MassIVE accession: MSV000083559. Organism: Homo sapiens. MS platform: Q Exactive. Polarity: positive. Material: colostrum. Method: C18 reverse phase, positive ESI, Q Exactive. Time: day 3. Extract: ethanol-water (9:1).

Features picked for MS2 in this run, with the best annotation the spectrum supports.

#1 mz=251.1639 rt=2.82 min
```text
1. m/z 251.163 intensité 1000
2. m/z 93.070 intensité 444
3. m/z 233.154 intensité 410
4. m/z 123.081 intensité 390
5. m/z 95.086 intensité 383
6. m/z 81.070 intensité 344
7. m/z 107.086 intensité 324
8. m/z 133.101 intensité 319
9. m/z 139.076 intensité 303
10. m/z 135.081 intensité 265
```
Assigned ions: 233.154 C15H21O2+, 139.076 C8H11O2+, 107.086 C8H11+, 95.086 C7H11+, 93.070 C7H9+, 81.070 C6H9+. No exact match. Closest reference: Dihydroartemisinin, CC1CCC2C(C)C(O)OC3OC4(C)CCC1C32OO4 ([M+H-2H2O]+ 249.1485), shifted by +2.0157 (+H2). (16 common, 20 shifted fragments) Ion formula C15H23O3+. Most simply two more hydrogens (a reduced form), position undetermined. The scaffold is a hypothesis.

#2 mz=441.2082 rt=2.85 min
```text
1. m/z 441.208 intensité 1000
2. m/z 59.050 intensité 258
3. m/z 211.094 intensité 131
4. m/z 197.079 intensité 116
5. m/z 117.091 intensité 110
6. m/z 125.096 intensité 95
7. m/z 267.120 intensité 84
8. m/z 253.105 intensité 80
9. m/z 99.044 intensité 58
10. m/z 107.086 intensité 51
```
Fragments: 211.094 C9H16NaO4+, 197.079 C8H14NaO4+, 59.050 C3H7O+. Ion C20H34NaO9+, likely [M+Na]+ of C20H34O9; structure open.

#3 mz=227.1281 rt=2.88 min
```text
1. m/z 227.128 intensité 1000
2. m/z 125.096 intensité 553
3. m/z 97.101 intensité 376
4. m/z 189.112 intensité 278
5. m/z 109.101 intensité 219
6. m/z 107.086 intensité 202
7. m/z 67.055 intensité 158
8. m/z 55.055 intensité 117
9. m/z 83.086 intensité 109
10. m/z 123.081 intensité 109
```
Fragments: 189.112 C9H17O4+, 109.101 C8H13+, 107.086 C8H11+, 97.101 C7H13+. Composition C12H19O4+; not identified further.

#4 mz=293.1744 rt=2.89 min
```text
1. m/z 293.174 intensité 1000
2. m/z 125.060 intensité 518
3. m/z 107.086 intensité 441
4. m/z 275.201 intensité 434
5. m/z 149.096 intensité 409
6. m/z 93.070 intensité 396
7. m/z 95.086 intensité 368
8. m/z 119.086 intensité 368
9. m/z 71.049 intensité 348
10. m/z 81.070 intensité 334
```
Composition C17H25O4+; not identified further.

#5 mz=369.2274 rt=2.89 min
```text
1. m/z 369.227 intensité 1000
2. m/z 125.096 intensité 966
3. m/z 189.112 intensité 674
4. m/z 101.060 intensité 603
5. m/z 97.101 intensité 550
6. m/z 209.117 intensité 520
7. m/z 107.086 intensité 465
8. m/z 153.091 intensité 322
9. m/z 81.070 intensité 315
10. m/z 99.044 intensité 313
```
Best ion formula, uncertain: C20H33O6+.

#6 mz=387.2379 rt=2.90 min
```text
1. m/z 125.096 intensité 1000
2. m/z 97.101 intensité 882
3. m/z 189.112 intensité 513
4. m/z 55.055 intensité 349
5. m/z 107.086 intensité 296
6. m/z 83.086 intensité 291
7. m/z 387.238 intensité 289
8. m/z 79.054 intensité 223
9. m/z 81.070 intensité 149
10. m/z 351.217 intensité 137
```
Main product ions: 189.112 C9H17O4+, 107.086 C8H11+, 97.101 C7H13+, 55.055 C4H7+. Composition C20H35O7+; not identified further.

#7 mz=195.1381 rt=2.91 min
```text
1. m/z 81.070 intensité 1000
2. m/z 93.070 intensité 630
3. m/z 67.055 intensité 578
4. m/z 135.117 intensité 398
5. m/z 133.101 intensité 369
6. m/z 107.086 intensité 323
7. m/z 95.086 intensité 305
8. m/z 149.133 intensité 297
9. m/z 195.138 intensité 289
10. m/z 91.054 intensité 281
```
Composition C12H19O2+; not identified further.

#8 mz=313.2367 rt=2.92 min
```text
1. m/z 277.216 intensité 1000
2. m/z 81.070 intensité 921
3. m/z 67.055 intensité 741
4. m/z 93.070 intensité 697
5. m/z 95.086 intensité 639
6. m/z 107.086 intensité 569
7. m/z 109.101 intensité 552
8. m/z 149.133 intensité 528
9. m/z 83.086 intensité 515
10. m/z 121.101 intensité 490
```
Composition C18H33O4+; not identified further.
